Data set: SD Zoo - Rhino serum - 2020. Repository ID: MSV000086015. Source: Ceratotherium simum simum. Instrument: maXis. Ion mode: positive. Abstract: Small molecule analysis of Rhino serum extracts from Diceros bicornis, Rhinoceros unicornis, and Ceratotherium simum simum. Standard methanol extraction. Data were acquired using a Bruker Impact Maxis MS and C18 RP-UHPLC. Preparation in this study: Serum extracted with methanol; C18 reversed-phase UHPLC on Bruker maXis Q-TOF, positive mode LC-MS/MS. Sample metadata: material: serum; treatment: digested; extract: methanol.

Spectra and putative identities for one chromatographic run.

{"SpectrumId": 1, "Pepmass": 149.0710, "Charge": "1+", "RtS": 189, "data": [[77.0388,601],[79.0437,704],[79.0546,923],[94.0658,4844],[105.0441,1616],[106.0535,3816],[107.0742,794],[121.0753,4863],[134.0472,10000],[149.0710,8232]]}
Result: Likely formula C8H8N2O ([M+H]+, ion C8H9N2O+). Estimated probability 0.99.
Annotated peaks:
m/z 149.0710 C8H9N2O+ precursor
m/z 134.0472 C7H6N2O+•
m/z 121.0753 C7H9N2+
m/z 106.0535 C6H6N2+•
m/z 105.0441 C6H5N2+
m/z 94.0658 C6H8N+
m/z 79.0546 C6H7+
m/z 77.0388 C6H5+
Candidates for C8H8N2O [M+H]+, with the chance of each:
5-methyl-1,3-dihydrobenzimidazol-2-one, Cc1ccc2[nH]c(=O)[nH]c2c1 50%
4-methyl-1,3-dihydrobenzimidazol-2-one, Cc1cccc2[nH]c(=O)[nH]c12 9%
other 41%

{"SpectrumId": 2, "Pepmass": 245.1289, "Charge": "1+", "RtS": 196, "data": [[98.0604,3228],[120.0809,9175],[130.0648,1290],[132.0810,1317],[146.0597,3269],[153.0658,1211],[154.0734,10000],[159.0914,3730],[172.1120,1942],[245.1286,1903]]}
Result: Composition C14H17N2O2+; not identified further. Estimated probability 1.00.
Annotated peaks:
m/z 245.1286 C14H17N2O2+ precursor
m/z 172.1120 C12H14N+
m/z 159.0914 C10H11N2+
m/z 154.0734 C7H10N2O2+•
m/z 153.0658 C7H9N2O2+
m/z 146.0597 C9H8NO+
m/z 132.0810 C9H10N+
m/z 130.0648 C9H8N+
m/z 120.0809 C8H10N+
m/z 98.0604 C5H8NO+

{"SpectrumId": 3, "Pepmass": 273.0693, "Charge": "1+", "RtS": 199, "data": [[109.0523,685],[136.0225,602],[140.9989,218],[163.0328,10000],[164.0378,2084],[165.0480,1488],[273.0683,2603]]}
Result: Ion formula probably C14H13N2O2S+. Estimated probability 0.59.
Annotated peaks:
m/z 273.0683 C14H13N2O2S+ precursor
m/z 163.0328 C8H7N2S+
m/z 136.0225 C7H6NS+

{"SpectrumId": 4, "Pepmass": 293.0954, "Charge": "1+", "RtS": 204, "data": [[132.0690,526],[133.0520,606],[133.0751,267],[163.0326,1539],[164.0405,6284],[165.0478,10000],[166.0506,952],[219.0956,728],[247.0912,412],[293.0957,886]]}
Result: Likely formula C14H16N2O3S ([M+H]+, ion C14H17N2O3S+). Likely class: Benzimidazoles. Estimated probability 0.96.
Annotated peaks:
m/z 293.0957 C14H17N2O3S+ precursor
m/z 247.0912 C13H15N2OS+
m/z 219.0956 C12H15N2S+
m/z 164.0405 C8H8N2S+•
m/z 163.0326 C8H7N2S+
Candidates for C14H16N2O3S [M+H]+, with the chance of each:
Cc1ccc2nc(SCC3CCC(C(=O)O)O3)[nH]c2c1 36%
other 64%

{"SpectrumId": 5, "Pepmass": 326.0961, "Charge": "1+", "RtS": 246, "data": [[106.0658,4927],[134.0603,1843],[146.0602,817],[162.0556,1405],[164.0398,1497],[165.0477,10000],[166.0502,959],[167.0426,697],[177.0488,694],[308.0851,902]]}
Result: Likely formula C17H15N3O2S ([M+H]+, ion C17H16N3O2S+). Estimated probability 0.96.
Annotated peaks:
m/z 308.0851 C17H14N3OS+
m/z 177.0488 C9H9N2S+
m/z 164.0398 C8H8N2S+•
m/z 162.0556 C9H8NO2+
m/z 146.0602 C9H8NO+
m/z 134.0603 C8H8NO+
m/z 106.0658 C7H8N+

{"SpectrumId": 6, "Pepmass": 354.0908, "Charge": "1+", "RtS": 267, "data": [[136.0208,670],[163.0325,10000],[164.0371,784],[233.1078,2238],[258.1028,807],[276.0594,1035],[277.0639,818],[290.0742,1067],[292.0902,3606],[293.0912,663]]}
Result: Ion formula probably C18H16N3O3S+. Estimated probability 0.77.
Annotated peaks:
m/z 292.0902 C17H14N3S+
m/z 290.0742 C17H12N3S+
m/z 277.0639 C13H13N2O3S+
m/z 276.0594 C16H10N3S+
m/z 258.1028 C17H12N3+
m/z 233.1078 C16H13N2+
m/z 163.0325 C8H7N2S+

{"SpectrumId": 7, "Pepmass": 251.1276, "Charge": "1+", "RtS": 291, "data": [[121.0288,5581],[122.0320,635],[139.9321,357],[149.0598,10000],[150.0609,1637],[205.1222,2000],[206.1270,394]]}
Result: Likely formula C14H18O4 ([M+H]+, ion C14H19O4+). Likely class: Organooxygen compounds. Estimated probability 0.98.
Annotated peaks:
m/z 205.1222 C13H17O2+
m/z 149.0598 C9H9O2+
m/z 121.0288 C7H5O2+

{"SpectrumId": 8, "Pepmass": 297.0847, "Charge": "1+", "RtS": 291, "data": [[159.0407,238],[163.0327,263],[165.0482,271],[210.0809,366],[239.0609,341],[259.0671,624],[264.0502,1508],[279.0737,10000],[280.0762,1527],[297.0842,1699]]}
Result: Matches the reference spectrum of Flunixin. Formula C14H11F3N2O2, ion [M+H]+, structure Cc1c(Nc2ncccc2C(=O)O)cccc1C(F)(F)F. (Benzenoids / Benzene and substituted derivatives).
Annotated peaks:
m/z 297.0842 C14H12F3N2O2+ precursor
m/z 279.0737 C14H10F3N2O+
m/z 264.0502 C13H7F3N2O+•

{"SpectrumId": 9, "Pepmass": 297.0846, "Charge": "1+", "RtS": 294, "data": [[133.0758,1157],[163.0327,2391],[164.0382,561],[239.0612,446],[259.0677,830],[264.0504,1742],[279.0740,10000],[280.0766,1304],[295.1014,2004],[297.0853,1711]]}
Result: Best structure, with high confidence: Flunixin, Cc1c(Nc2ncccc2C(=O)O)cccc1C(F)(F)F (C14H11F3N2O2, [M+H]+). Estimated probability 0.92.
Annotated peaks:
m/z 297.0853 C14H12F3N2O2+ precursor
m/z 279.0740 C14H10F3N2O+
m/z 264.0504 C13H7F3N2O+•
m/z 259.0677 C14H9F2N2O+
m/z 133.0758 C8H9N2+
Candidates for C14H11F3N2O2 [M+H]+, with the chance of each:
Flunixin, Cc1c(Nc2ncccc2C(=O)O)cccc1C(F)(F)F 92%
other 8%

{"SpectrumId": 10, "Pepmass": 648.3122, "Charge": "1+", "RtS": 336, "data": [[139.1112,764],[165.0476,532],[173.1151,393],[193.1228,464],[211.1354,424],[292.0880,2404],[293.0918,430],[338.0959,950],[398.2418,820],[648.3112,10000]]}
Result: Ion C31H41F3N7O5+; neutral C31H40F3N7O5, RDBE 14; structure open.
Annotated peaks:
m/z 648.3112 C31H41F3N7O5+ precursor
m/z 193.1228 C12H17O2+

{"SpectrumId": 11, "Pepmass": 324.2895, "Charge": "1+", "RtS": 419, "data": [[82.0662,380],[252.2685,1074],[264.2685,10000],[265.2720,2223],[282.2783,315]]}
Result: Composition C20H38NO2+; not identified further. Likely class: Sphingolipids. Estimated probability 1.00.
Annotated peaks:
m/z 264.2685 C18H34N+
m/z 252.2685 C17H34N+

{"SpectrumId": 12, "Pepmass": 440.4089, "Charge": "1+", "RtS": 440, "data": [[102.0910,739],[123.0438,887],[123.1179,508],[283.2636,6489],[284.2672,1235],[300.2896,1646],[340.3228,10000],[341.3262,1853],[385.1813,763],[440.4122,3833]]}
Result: Likely formula C27H53NO3 ([M+H]+, ion C27H54NO3+). Estimated probability 0.92.
Annotated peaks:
m/z 440.4122 C27H54NO3+ precursor
m/z 340.3228 C21H42NO2+
m/z 300.2896 C18H38NO2+
m/z 283.2636 C18H35O2+
m/z 123.1179 C9H15+
m/z 123.0438 C7H7O2+
m/z 102.0910 C5H12NO+
Candidates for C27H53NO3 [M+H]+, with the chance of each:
CCCCCCCCCCCCCCCC(=O)OCCN1C(C)(C)CC(O)CC1(C)C (in silico) 20%
other 80%

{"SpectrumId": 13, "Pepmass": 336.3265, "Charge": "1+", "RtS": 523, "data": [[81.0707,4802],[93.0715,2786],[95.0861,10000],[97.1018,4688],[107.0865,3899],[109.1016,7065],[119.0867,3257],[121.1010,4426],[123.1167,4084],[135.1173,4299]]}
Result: Likely formula C22H41NO ([M+H]+, ion C22H42NO+). Estimated probability 0.93.
Annotated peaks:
m/z 135.1173 C10H15+
m/z 123.1167 C9H15+
m/z 121.1010 C9H13+
m/z 119.0867 C9H11+
m/z 109.1016 C8H13+
m/z 107.0865 C8H11+
m/z 97.1018 C7H13+
m/z 95.0861 C7H11+
m/z 81.0707 C6H9+

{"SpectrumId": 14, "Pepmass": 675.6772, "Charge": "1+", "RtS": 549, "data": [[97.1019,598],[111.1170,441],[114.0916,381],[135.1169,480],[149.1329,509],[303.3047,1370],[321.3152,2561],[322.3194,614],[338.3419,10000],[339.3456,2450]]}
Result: Composition C44H87N2O2+; not identified further. Likely class: Fatty Acyls. Estimated probability 0.99.
Annotated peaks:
m/z 338.3419 C22H44NO+
m/z 321.3152 C22H41O+
m/z 303.3047 C22H39+
m/z 149.1329 C11H17+
m/z 135.1169 C10H15+
m/z 111.1170 C8H15+
m/z 97.1019 C7H13+

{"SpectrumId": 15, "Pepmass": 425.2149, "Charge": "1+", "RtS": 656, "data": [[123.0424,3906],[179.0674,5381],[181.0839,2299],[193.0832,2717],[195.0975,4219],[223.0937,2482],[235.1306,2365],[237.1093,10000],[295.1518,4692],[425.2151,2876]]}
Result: Likely formula C20H34O8 ([M+Na]+, ion C20H34NaO8+). Estimated probability 0.90.
Annotated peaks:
m/z 425.2151 C20H34NaO8+ precursor
m/z 295.1518 C14H24NaO5+
m/z 237.1093 C11H18NaO4+
m/z 235.1306 C12H20NaO3+
m/z 223.0937 C10H16NaO4+
m/z 193.0832 C9H14NaO3+
m/z 181.0839 C8H14NaO3+
m/z 179.0674 C8H12NaO3+
m/z 123.0424 C5H8NaO2+

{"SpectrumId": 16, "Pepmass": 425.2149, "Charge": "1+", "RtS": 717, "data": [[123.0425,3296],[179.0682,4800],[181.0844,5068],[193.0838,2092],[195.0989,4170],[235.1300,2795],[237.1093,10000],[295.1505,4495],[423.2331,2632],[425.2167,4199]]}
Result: Likely formula C20H34O8 ([M+Na]+, ion C20H34NaO8+). Estimated probability 0.90.
Annotated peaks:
m/z 425.2167 C20H34NaO8+ precursor
m/z 237.1093 C11H18NaO4+
m/z 235.1300 C12H20NaO3+
m/z 195.0989 C9H16NaO3+
m/z 193.0838 C9H14NaO3+
m/z 181.0844 C8H14NaO3+
m/z 179.0682 C8H12NaO3+
m/z 123.0425 C5H8NaO2+
